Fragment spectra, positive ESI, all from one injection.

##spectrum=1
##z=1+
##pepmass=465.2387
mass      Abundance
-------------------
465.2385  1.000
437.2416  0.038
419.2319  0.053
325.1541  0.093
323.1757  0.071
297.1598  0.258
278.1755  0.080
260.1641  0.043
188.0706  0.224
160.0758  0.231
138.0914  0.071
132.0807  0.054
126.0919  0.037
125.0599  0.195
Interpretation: Tentative composition C27H33N2O5+. Estimated probability 0.81. Elutes at 108 s.
Annotated peaks: 465.2385 C27H33N2O5+ precursor; 419.2319 C26H31N2O3+ (CH2O2 lost); 325.1541 C19H21N2O3+; 323.1757 C20H23N2O2+; 297.1598 C18H21N2O2+; 278.1755 C16H24NO3+; 260.1641 C16H22NO2+; 188.0706 C11H10NO2+; 160.0758 C10H10NO+; 138.0914 C8H12NO+; 132.0807 C9H10N+; 126.0919 C7H12NO+; 125.0599 C7H9O2+

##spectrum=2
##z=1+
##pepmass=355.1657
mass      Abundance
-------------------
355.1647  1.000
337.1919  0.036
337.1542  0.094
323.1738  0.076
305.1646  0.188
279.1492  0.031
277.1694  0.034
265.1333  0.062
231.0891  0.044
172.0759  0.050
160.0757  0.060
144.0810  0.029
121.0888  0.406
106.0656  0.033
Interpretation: The ion is C20H23N2O4+. Estimated probability 0.97. Elutes at 110 s.
Annotated peaks: 355.1647 C20H23N2O4+ precursor; 337.1542 C20H21N2O3+ (H2O lost); 279.1492 C18H19N2O+ (C2H4O3 lost); 277.1694 C19H21N2+ (CH2O4 lost); 265.1333 C17H17N2O+ (C3H6O3 lost); 231.0891 C13H13NO3+•; 172.0759 C11H10NO+; 160.0757 C10H10NO+; 144.0810 C10H10N+; 121.0888 C8H11N+•; 106.0656 C7H8N+

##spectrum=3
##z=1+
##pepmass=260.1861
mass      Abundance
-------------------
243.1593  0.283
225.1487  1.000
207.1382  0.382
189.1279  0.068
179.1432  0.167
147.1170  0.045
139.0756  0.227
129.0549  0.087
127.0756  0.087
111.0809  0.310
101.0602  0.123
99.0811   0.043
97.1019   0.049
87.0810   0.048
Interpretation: The ion is C13H26NO4+. Estimated probability 1.00. Elutes at 135 s.
Annotated peaks: 243.1593 C13H23O4+ (NH3 lost); 225.1487 C13H21O3+ (H2O + NH3 lost); 207.1382 C13H19O2+ (2 H2O + NH3 lost); 189.1279 C13H17O+ (H9NO3 lost); 179.1432 C12H19O+ (CH7NO3 lost); 147.1170 C11H15+; 139.0756 C8H11O2+; 129.0549 C6H9O3+; 127.0756 C7H11O2+; 111.0809 C7H11O+; 101.0602 C5H9O2+; 99.0811 C6H11O+; 97.1019 C7H13+; 87.0810 C5H11O+

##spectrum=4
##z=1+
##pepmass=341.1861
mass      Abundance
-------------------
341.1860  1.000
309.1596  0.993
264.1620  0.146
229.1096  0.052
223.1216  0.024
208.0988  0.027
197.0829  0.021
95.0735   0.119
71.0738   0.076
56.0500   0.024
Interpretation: The ion is C20H25N2O3+. Estimated probability 1.00. Elutes at 134 s.
Annotated peaks: 341.1860 C20H25N2O3+ precursor; 309.1596 C19H21N2O2+ (CH4O lost); 264.1620 C18H20N2+•

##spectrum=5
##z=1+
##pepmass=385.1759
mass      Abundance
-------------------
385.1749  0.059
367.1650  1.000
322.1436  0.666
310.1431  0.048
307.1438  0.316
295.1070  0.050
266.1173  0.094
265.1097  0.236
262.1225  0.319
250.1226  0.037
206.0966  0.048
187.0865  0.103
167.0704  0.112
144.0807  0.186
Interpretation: The ion is C21H25N2O5+. Estimated probability 1.00. Elutes at 127 s.
Annotated peaks: 385.1749 C21H25N2O5+ precursor; 367.1650 C21H23N2O4+ (H2O lost); 322.1436 C20H20NO3+ (CH5NO2 lost); 310.1431 C19H20NO3+ (C2H5NO2 lost); 307.1438 C19H19N2O2+ (C2H6O3 lost); 295.1070 C17H15N2O3+ (C4H10O2 lost); 266.1173 C17H16NO2+; 265.1097 C17H15NO2+•; 262.1225 C18H16NO+; 206.0966 C15H12N+; 187.0865 C11H11N2O+; 167.0704 C9H11O3+; 144.0807 C10H10N+

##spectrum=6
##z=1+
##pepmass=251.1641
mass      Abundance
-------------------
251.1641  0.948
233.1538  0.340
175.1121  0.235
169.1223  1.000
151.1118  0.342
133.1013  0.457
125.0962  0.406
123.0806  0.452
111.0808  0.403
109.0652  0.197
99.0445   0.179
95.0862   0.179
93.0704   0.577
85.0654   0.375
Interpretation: The ion is C15H23O3+. Estimated probability 1.00. Elutes at 114 s.
Annotated peaks: 251.1641 C15H23O3+ precursor; 233.1538 C15H21O2+ (H2O lost); 175.1121 C12H15O+ (C3H8O2 lost); 169.1223 C10H17O2+ (C5H6O lost); 151.1118 C10H15O+; 133.1013 C10H13+; 125.0962 C8H13O+; 123.0806 C8H11O+; 111.0808 C7H11O+; 109.0652 C7H9O+; 99.0445 C5H7O2+; 95.0862 C7H11+; 93.0704 C7H9+; 85.0654 C5H9O+

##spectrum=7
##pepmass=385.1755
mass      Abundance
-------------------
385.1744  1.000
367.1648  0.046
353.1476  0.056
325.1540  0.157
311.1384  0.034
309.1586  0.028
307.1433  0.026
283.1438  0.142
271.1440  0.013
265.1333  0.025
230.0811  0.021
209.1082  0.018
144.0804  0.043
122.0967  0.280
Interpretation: No annotation. Elutes at 105 s.

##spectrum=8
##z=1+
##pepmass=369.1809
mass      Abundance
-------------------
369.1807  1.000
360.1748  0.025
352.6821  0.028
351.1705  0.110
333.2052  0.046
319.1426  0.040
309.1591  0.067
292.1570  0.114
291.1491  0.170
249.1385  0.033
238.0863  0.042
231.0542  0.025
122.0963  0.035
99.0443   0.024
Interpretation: Ion C21H25N2O4+, likely [M+H]+ of C21H24N2O4; structure open. Estimated probability 0.92. Elutes at 115 s.
Annotated peaks: 369.1807 C21H25N2O4+ precursor; 351.1705 C21H23N2O3+ (H2O lost); 309.1591 C19H21N2O2+ (C2H4O2 lost); 292.1570 C19H20N2O+•; 291.1491 C19H19N2O+ (C2H6O3 lost); 249.1385 C17H17N2+; 238.0863 C15H12NO2+; 231.0542 C12H9NO4+•; 122.0963 C8H12N+; 99.0443 C5H7O2+

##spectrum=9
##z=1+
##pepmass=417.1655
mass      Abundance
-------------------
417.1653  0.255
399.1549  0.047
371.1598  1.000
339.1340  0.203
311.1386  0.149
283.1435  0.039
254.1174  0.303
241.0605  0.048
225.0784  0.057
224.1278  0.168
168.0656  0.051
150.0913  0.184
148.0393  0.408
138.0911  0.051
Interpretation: The ion is C21H25N2O7+. Estimated probability 0.90. Elutes at 119 s.
Annotated peaks: 417.1653 C21H25N2O7+ precursor; 399.1549 C21H23N2O6+ (H2O lost); 371.1598 C20H23N2O5+ (CH2O2 lost); 339.1340 C19H19N2O4+ (C2H6O3 lost); 311.1386 C18H19N2O3+; 254.1174 C16H16NO2+; 241.0605 C13H9N2O3+; 224.1278 C12H18NO3+; 168.0656 C8H10NO3+; 150.0913 C9H12NO+; 148.0393 C8H6NO2+; 138.0911 C8H12NO+

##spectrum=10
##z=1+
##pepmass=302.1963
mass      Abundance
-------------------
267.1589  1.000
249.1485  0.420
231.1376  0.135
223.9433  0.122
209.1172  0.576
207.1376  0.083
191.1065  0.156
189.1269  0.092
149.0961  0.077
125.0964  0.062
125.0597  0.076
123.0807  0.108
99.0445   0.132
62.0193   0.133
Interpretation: The ion is C15H28NO5+. Estimated probability 1.00. Elutes at 118 s.
Annotated peaks: 267.1589 C15H23O4+ (H2O + NH3 lost); 249.1485 C15H21O3+ (2 H2O + NH3 lost); 231.1376 C15H19O2+ (H9NO3 lost); 209.1172 C12H17O3+ (C3H11NO2 lost); 207.1376 C13H19O2+ (C2H9NO3 lost); 191.1065 C12H15O2+; 189.1269 C13H17O+; 149.0961 C10H13O+; 125.0964 C8H13O+; 125.0597 C7H9O2+; 123.0807 C8H11O+; 99.0445 C5H7O2+

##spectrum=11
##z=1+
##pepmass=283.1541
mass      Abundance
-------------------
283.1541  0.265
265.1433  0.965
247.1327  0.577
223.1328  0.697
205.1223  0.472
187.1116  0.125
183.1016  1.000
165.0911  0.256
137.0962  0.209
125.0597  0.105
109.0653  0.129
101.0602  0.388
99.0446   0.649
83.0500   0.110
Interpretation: The ion is C15H23O5+. Estimated probability 1.00. Elutes at 131 s.
Annotated peaks: 283.1541 C15H23O5+ precursor; 265.1433 C15H21O4+ (H2O lost); 247.1327 C15H19O3+ (2 H2O lost); 223.1328 C13H19O3+ (C2H4O2 lost); 205.1223 C13H17O2+ (C2H6O3 lost); 187.1116 C13H15O+ (C2H8O4 lost); 183.1016 C10H15O3+; 165.0911 C10H13O2+; 137.0962 C9H13O+; 125.0597 C7H9O2+; 109.0653 C7H9O+; 101.0602 C5H9O2+; 99.0446 C5H7O2+; 83.0500 C5H7O+

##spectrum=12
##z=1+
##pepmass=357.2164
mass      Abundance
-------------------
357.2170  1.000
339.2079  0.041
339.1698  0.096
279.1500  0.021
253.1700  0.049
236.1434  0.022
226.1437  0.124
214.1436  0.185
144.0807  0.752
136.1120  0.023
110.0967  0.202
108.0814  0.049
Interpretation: Ion C21H29N2O3+, likely [M+H]+ of C21H28N2O3; structure open. Estimated probability 0.97. Elutes at 105 s.
Possible structures for C21H28N2O3 [M+H]+ (probability): CCC1CN2CCc3c([nH]c4ccccc34)C2CC1C(CO)C(=O)OC, p=50%; something else, p=50%
Annotated peaks: 357.2170 C21H29N2O3+ precursor; 339.2079 C21H27N2O2+ (H2O lost); 253.1700 C17H21N2+; 226.1437 C12H20NO3+; 214.1436 C11H20NO3+; 144.0807 C10H10N+; 110.0967 C7H12N+; 108.0814 C7H10N+

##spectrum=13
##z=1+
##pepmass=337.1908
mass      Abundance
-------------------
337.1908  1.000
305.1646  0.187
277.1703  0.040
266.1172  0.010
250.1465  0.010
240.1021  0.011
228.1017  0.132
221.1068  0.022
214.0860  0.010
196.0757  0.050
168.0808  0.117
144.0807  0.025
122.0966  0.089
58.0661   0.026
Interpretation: The ion is C21H25N2O2+. Estimated probability 1.00. Elutes at 126 s.
Annotated peaks: 337.1908 C21H25N2O2+ precursor; 305.1646 C20H21N2O+ (CH4O lost); 277.1703 C19H21N2+ (C2H4O2 lost); 266.1172 C17H16NO2+ (C4H9N lost); 240.1021 C15H14NO2+ (C6H11N lost); 228.1017 C14H14NO2+; 221.1068 C15H13N2+; 214.0860 C13H12NO2+; 196.0757 C13H10NO+; 168.0808 C12H10N+; 144.0807 C10H10N+; 122.0966 C8H12N+; 58.0661 C3H8N+

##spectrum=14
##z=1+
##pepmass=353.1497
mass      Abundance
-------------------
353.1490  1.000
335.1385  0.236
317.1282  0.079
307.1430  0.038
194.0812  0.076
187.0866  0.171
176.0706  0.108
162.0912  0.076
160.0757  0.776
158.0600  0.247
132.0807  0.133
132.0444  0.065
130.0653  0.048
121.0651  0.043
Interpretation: The ion is C20H21N2O4+. Estimated probability 1.00. Elutes at 127 s.
Annotated peaks: 353.1490 C20H21N2O4+ precursor; 335.1385 C20H19N2O3+ (H2O lost); 317.1282 C20H17N2O2+ (2 H2O lost); 194.0812 C10H12NO3+; 187.0866 C11H11N2O+; 176.0706 C10H10NO2+; 162.0912 C10H12NO+; 160.0757 C10H10NO+; 158.0600 C10H8NO+; 132.0807 C9H10N+; 132.0444 C8H6NO+; 130.0653 C9H8N+; 121.0651 C8H9O+

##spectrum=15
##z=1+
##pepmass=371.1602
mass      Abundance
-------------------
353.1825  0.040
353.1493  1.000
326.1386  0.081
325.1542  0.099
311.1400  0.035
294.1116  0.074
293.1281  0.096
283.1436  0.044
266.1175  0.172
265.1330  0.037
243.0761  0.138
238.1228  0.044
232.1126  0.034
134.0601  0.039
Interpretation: The ion is C20H23N2O5+. Estimated probability 0.99. Elutes at 132 s.
Annotated peaks: 353.1493 C20H21N2O4+ (H2O lost); 326.1386 C19H20NO4+ (CH3NO lost); 325.1542 C19H21N2O3+ (CH2O2 lost); 293.1281 C18H17N2O2+ (C2H6O3 lost); 283.1436 C17H19N2O2+ (C3H4O3 lost); 266.1175 C17H16NO2+; 243.0761 C13H11N2O3+; 238.1228 C16H16NO+

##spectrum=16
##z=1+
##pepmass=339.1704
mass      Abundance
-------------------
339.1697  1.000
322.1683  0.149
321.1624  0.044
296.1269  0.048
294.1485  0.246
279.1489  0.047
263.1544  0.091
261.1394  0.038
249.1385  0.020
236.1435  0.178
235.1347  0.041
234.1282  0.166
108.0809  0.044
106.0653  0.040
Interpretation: The ion is C20H23N2O3+. Estimated probability 0.99. Elutes at 127 s.
Annotated peaks: 339.1697 C20H23N2O3+ precursor; 322.1683 C20H22N2O2+•; 321.1624 C20H21N2O2+ (H2O lost); 294.1485 C19H20NO2+ (CH3NO lost); 279.1489 C18H19N2O+ (C2H4O2 lost); 263.1544 C18H19N2+ (C2H4O3 lost); 261.1394 C18H17N2+ (C2H6O3 lost); 249.1385 C17H17N2+ (C3H6O3 lost); 236.1435 C17H18N+; 235.1347 C14H19O3+; 234.1282 C17H16N+; 108.0809 C7H10N+; 106.0653 C7H8N+

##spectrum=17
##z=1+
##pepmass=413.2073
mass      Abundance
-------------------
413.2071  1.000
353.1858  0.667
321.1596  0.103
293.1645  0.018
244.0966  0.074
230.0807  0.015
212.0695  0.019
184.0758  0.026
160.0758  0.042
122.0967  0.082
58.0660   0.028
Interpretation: Ion C23H29N2O5+, likely [M+H]+ of C23H28N2O5; structure open. Estimated probability 0.98. Elutes at 108 s.
Possible structures for C23H28N2O5 [M+H]+ (probability): COC(=O)C12CC3CC(C(C)OC(C)=O)C1N(CCc1c2[nH]c2ccc(O)cc12)C3 (in silico), p=9%; COC(=O)C12CC3CC(CCOC(C)=O)C1N(CCc1c2[nH]c2ccc(O)cc12)C3, p=8%; something else, p=83%
Annotated peaks: 413.2071 C23H29N2O5+ precursor; 353.1858 C21H25N2O3+ (C2H4O2 lost); 321.1596 C20H21N2O2+ (C3H8O3 lost); 244.0966 C14H14NO3+; 160.0758 C10H10NO+; 122.0967 C8H12N+; 58.0660 C3H8N+

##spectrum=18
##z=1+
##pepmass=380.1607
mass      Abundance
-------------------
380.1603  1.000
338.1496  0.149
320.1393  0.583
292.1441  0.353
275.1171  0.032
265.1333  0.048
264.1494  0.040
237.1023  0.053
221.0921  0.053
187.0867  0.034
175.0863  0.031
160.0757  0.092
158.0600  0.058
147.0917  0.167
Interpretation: Ion C21H22N3O4+, likely [M+H]+ of C21H21N3O4; structure open. Estimated probability 0.93. Elutes at 122 s.
Annotated peaks: 380.1603 C21H22N3O4+ precursor; 338.1496 C19H20N3O3+ (C2H2O lost); 320.1393 C19H18N3O2+ (C2H4O2 lost); 292.1441 C18H18N3O+ (C3H4O3 lost); 265.1333 C17H17N2O+; 264.1494 C17H18N3+; 237.1023 C15H13N2O+; 221.0921 C11H13N2O3+; 187.0867 C11H11N2O+; 175.0863 C10H11N2O+; 160.0757 C10H10NO+; 158.0600 C10H8NO+; 147.0917 C9H11N2+

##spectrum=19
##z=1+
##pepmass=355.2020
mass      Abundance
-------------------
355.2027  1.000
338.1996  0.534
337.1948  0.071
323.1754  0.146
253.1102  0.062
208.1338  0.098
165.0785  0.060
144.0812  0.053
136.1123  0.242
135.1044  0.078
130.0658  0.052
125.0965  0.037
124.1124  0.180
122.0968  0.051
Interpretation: The ion is C21H27N2O3+. Estimated probability 1.00. Elutes at 138 s.
Annotated peaks: 355.2027 C21H27N2O3+ precursor; 338.1996 C21H26N2O2+•; 323.1754 C20H23N2O2+ (CH4O lost); 253.1102 C16H15NO2+•; 208.1338 C12H18NO2+; 165.0785 C9H11NO2+•; 144.0812 C10H10N+; 136.1123 C9H14N+; 135.1044 C9H13N+•; 130.0658 C9H8N+; 125.0965 C8H13O+; 124.1124 C8H14N+; 122.0968 C8H12N+

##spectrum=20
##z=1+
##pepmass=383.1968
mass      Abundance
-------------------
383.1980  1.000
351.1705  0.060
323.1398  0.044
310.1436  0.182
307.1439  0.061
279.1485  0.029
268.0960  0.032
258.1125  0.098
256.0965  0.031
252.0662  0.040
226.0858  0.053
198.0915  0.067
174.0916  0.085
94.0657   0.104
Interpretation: The ion is C22H27N2O4+. Estimated probability 1.00. Elutes at 105 s.
Annotated peaks: 383.1980 C22H27N2O4+ precursor; 351.1705 C21H23N2O3+ (CH4O lost); 323.1398 C19H19N2O3+ (C3H8O lost); 310.1436 C19H20NO3+ (C3H7NO lost); 307.1439 C19H19N2O2+ (C3H8O2 lost); 279.1485 C18H19N2O+; 258.1125 C15H16NO3+; 256.0965 C15H14NO3+; 252.0662 C15H10NO3+; 226.0858 C14H12NO2+; 198.0915 C13H12NO+; 174.0916 C11H12NO+; 94.0657 C6H8N+

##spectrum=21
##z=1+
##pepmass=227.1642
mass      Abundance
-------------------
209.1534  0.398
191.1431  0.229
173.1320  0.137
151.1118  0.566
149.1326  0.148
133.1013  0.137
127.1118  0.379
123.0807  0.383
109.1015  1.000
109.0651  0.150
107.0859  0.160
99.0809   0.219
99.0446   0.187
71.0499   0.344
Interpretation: The ion is C13H23O3+. Estimated probability 1.00. Elutes at 104 s.
Annotated peaks: 209.1534 C13H21O2+ (H2O lost); 191.1431 C13H19O+ (2 H2O lost); 151.1118 C10H15O+ (C3H8O2 lost); 149.1326 C11H17+ (C2H6O3 lost); 133.1013 C10H13+ (C3H10O3 lost); 127.1118 C8H15O+; 123.0807 C8H11O+; 109.1015 C8H13+; 109.0651 C7H9O+; 107.0859 C8H11+; 99.0809 C6H11O+; 99.0446 C5H7O2+; 71.0499 C4H7O+

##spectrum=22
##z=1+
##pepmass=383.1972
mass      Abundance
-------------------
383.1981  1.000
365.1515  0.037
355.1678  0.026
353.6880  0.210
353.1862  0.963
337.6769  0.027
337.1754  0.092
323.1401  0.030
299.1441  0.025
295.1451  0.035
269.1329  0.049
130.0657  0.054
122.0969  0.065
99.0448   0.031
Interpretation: Ion C22H27N2O4+, likely [M+H]+ of C22H26N2O4; structure open. Estimated probability 0.91. Elutes at 137 s.
Possible structures for C22H26N2O4 [M+H]+ (probability): Akuammine, CC=C1CN2CCC34c5cc(O)ccc5N(C)C35OCC4(C(=O)OC)C1CC25, p=38%; something else, p=62%
Annotated peaks: 383.1981 C22H27N2O4+ precursor; 353.1862 C21H25N2O3+ (CH2O lost); 269.1329 C21H17+; 130.0657 C9H8N+; 122.0969 C8H12N+

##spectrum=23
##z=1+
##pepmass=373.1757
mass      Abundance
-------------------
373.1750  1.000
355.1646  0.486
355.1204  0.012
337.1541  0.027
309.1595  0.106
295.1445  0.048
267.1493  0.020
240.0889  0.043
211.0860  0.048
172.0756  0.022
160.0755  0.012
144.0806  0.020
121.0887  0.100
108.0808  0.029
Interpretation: Ion C20H25N2O5+, likely [M+H]+ of C20H24N2O5; structure open. Estimated probability 0.81. Elutes at 95 s.
Annotated peaks: 373.1750 C20H25N2O5+ precursor; 355.1646 C20H23N2O4+ (H2O lost); 337.1541 C20H21N2O3+ (2 H2O lost); 309.1595 C19H21N2O2+ (CH2O2 + H2O lost); 295.1445 C18H19N2O2+ (C2H6O3 lost); 267.1493 C17H19N2O+; 172.0756 C11H10NO+; 144.0806 C10H10N+; 121.0887 C8H11N+•; 108.0808 C7H10N+

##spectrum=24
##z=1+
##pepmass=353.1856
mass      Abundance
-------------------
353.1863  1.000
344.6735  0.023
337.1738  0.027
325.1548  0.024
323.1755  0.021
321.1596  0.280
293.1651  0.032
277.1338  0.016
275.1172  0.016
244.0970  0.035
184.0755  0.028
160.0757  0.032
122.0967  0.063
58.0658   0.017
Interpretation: The ion is C21H25N2O3+. Estimated probability 1.00. Elutes at 108 s.
Annotated peaks: 353.1863 C21H25N2O3+ precursor; 325.1548 C19H21N2O3+ (C2H4 lost); 323.1755 C20H23N2O2+ (CH2O lost); 321.1596 C20H21N2O2+ (CH4O lost); 293.1651 C19H21N2O+ (C2H4O2 lost); 277.1338 C18H17N2O+ (C3H8O2 lost); 275.1172 C18H15N2O+ (C3H10O2 lost); 244.0970 C14H14NO3+; 184.0755 C12H10NO+; 160.0757 C10H10NO+; 122.0967 C8H12N+; 58.0658 C3H8N+

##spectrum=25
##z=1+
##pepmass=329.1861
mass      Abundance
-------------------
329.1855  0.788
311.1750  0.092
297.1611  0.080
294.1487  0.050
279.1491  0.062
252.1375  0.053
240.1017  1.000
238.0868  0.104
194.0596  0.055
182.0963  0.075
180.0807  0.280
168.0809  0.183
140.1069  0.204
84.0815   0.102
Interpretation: Ion C19H25N2O3+, likely [M+H]+ of C19H24N2O3; structure open. Estimated probability 0.91. Elutes at 102 s.
Annotated peaks: 329.1855 C19H25N2O3+ precursor; 311.1750 C19H23N2O2+ (H2O lost); 297.1611 C18H21N2O2+ (CH4O lost); 294.1487 C19H20NO2+ (H2O + NH3 lost); 279.1491 C18H19N2O+ (CH6O2 lost); 240.1017 C15H14NO2+ (C4H11NO lost); 182.0963 C13H12N+; 180.0807 C13H10N+; 168.0809 C12H10N+; 140.1069 C8H14NO+; 84.0815 C5H10N+

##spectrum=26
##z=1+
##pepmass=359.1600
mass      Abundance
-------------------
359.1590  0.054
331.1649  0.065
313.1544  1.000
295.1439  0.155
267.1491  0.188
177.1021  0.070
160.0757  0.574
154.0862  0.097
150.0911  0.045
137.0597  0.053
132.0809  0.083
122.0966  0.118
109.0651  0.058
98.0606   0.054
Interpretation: Ion C19H23N2O5+, likely [M+H]+ of C19H22N2O5; structure open. Estimated probability 0.84. Elutes at 106 s.
Annotated peaks: 359.1590 C19H23N2O5+ precursor; 331.1649 C18H23N2O4+ (CO lost); 313.1544 C18H21N2O3+ (CH2O2 lost); 295.1439 C18H19N2O2+ (CH2O2 + H2O lost); 267.1491 C17H19N2O+ (C2H4O4 lost); 177.1021 C10H13N2O+; 160.0757 C10H10NO+; 154.0862 C8H12NO2+; 150.0911 C9H12NO+; 137.0597 C8H9O2+; 132.0809 C9H10N+; 122.0966 C8H12N+; 109.0651 C7H9O+; 98.0606 C5H8NO+

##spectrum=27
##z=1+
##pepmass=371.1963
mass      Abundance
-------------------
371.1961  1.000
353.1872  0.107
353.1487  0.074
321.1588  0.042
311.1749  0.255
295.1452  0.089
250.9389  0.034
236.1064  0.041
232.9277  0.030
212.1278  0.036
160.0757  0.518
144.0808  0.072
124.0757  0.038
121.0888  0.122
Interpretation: Ion C21H27N2O4+, likely [M+H]+ of C21H26N2O4; structure open. Estimated probability 0.96. Elutes at 94 s.
Annotated peaks: 371.1961 C21H27N2O4+ precursor; 353.1872 C21H25N2O3+ (H2O lost); 311.1749 C19H23N2O2+ (C2H4O2 lost); 295.1452 C18H19N2O2+ (C3H8O2 lost); 236.1064 C16H14NO+; 212.1278 C11H18NO3+; 160.0757 C10H10NO+; 144.0808 C10H10N+; 124.0757 C7H10NO+; 121.0888 C8H11N+•

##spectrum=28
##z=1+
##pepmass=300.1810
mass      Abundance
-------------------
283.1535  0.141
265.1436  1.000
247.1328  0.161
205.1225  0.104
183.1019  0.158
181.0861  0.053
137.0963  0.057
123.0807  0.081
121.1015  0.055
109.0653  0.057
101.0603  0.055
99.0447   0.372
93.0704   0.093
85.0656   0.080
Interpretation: Ion C15H26NO5+, likely [M+NH4]+ of C15H22O5; structure open. Estimated probability 0.98. Elutes at 137 s.
Possible structures for C15H22O5 [M+NH4]+ (probability): 4,4-bis(2-oxopropyl)nonane-2,5,8-trione, CC(=O)CCC(=O)C(CC(C)=O)(CC(C)=O)CC(C)=O, p=7%; 2,5,8,11,14-Pentadecanepentone, CC(=O)CCC(=O)CCC(=O)CCC(=O)CCC(C)=O, p=7%; something else, p=86%
Annotated peaks: 283.1535 C15H23O5+ (NH3 lost); 265.1436 C15H21O4+ (H2O + NH3 lost); 247.1328 C15H19O3+ (2 H2O + NH3 lost); 205.1225 C13H17O2+ (C2H9NO3 lost); 183.1019 C10H15O3+; 181.0861 C10H13O3+; 137.0963 C9H13O+; 123.0807 C8H11O+; 121.1015 C9H13+; 109.0653 C7H9O+; 101.0603 C5H9O2+; 99.0447 C5H7O2+; 93.0704 C7H9+; 85.0656 C5H9O+

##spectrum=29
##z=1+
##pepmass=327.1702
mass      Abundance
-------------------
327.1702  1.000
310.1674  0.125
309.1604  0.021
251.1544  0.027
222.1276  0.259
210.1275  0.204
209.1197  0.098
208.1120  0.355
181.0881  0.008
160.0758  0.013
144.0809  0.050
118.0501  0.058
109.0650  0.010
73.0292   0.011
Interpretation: Ion C19H23N2O3+, likely [M+H]+ of C19H22N2O3; structure open. Estimated probability 0.78. Elutes at 108 s.
Possible structures for C19H22N2O3 [M+H]+ (probability): O=C(O)COC1CC2CCCN3CCc4c(n1c1ccccc41)C23, p=5%; COC(=O)C1CC2CCC[N+]3([O-])CCc4c(n1c1ccccc41)C23 (in silico), p=5%; something else, p=90%
Annotated peaks: 327.1702 C19H23N2O3+ precursor; 310.1674 C19H22N2O2+•; 309.1604 C19H21N2O2+ (H2O lost); 251.1544 C17H19N2+ (C2H4O3 lost); 222.1276 C16H16N+; 210.1275 C15H16N+; 209.1197 C15H15N+•; 208.1120 C15H14N+; 144.0809 C10H10N+; 118.0501 C4H8NO3+

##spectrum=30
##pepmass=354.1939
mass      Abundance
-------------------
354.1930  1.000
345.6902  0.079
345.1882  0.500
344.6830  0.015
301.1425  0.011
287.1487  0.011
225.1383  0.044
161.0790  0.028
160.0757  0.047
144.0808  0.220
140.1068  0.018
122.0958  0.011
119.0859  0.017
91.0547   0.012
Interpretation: Unassigned. Elutes at 128 s.

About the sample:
Sample origin: Tabernaemontana bovina
Acquired on: Q Exactive
Method: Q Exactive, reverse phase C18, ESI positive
Extract: ethyl acetate (100%)
Material: leaves
Dataset: sdiv ecometabolomics toydataset
